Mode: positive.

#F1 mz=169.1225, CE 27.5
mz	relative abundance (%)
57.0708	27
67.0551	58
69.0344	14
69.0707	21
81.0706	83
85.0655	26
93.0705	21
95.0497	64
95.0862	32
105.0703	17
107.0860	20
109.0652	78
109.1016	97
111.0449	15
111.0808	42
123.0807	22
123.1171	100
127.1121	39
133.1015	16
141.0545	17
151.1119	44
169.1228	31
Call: Composition C10H17O2+; not identified further. (p = 1.00).

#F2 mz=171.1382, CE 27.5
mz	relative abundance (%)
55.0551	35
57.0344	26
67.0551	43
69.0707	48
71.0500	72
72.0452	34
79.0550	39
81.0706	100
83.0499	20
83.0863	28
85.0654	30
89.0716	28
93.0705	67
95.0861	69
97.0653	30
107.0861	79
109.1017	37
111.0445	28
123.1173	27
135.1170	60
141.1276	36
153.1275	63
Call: C10H19O2+; most likely C10H18O2 as [M+H]+. No structure assigned. (p = 0.98).

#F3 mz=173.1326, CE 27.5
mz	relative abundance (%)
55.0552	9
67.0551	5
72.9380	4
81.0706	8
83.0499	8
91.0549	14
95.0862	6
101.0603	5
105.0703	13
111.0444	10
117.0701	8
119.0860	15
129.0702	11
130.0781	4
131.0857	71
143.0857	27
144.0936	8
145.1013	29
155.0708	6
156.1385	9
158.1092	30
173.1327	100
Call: Composition C13H17+; not identified further. (p = 1.00).

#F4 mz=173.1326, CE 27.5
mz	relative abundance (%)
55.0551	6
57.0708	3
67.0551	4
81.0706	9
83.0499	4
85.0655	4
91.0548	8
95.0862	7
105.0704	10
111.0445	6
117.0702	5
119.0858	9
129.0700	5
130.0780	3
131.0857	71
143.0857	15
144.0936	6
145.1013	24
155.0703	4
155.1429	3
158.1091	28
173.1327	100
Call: Composition C13H17+; not identified further. (p = 1.00).

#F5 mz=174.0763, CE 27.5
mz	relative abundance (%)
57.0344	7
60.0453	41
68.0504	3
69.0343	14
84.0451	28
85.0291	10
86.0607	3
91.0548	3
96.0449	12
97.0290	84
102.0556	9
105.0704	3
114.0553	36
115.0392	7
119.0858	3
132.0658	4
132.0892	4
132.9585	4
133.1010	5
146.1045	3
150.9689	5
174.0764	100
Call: Composition C7H12NO4+; not identified further. (p = 1.00).

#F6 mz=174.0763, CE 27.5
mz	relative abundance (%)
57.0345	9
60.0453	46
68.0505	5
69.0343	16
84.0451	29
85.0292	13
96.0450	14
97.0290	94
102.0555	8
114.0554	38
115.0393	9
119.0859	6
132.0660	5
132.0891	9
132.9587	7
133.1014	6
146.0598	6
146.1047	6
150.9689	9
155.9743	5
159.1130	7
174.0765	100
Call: Composition C7H12NO4+; not identified further. Likely class: Organooxygen compounds. (p = 1.00).

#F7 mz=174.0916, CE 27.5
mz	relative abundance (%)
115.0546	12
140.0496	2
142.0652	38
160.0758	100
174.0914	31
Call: C11H12NO+; most likely C11H11NO as [M+H]+. No structure assigned. (p = 0.94).
Structure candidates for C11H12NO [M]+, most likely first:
  2-methoxy-4-methylisoquinolin-2-ium, CO[n+]1cc(C)c2ccccc2c1 (0.19)
  2-methoxy-1-methylisoquinolin-2-ium, CO[n+]1ccc2ccccc2c1C (0.05)
  other (0.76)

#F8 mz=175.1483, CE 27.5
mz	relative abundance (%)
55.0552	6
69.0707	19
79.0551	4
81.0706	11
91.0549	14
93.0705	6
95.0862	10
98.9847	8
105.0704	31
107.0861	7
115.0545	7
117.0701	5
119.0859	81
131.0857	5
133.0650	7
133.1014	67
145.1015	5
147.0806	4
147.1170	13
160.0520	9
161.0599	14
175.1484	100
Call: Composition C13H19+; not identified further. (p = 1.00).
Structure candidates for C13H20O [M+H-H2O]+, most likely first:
  2,5,5-trimethyl-1,3,6,7-tetrahydronaphthalen-2-ol, CC1(O)CC=C2C(=CCCC2(C)C)C1 (0.12)
  CC1=CC2=CC(O)CC(C)(C)C2CC1 (in silico) (0.03)
  other (0.85)

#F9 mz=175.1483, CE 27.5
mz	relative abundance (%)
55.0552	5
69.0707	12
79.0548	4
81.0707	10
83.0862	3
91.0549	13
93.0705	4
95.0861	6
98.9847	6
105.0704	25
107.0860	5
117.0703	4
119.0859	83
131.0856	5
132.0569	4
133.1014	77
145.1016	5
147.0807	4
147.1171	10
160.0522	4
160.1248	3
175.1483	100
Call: Composition C13H19+; not identified further. (p = 1.00).
Structure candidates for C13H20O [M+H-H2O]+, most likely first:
  2,5,5-trimethyl-1,3,6,7-tetrahydronaphthalen-2-ol, CC1(O)CC=C2C(=CCCC2(C)C)C1 (0.12)
  CC1=CC2=CC(O)CC(C)(C)C2CC1 (in silico) (0.03)
  other (0.85)

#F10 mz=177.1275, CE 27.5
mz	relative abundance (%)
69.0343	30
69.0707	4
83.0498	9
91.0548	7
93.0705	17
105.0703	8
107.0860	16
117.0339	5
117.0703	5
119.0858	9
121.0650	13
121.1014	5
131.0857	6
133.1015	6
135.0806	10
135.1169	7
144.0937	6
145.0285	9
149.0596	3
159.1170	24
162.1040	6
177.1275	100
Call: Composition C12H17O+; not identified further. (p = 1.00).

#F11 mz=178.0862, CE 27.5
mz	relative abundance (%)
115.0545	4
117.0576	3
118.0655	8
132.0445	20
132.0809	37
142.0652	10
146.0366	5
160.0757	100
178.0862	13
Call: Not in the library, but it fragments like N-Methylanthranilic Acid (CNc1ccccc1C(=O)O) offset by +26.0157 = +C2H2. Ion C10H12NO2+, neutral C10H11NO2. Treat the relationship as a lead only.

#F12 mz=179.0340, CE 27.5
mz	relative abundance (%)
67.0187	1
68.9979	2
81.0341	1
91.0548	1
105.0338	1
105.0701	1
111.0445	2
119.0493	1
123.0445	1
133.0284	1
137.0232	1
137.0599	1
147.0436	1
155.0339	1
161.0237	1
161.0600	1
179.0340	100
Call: Composition C9H7O4+; not identified further. (p = 1.00).

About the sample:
Species named by the depositors: Salix chienii
Instrument: Q Exactive
Project: Reference metabolome of Salix chienii, several tissues, redundant spectra removed
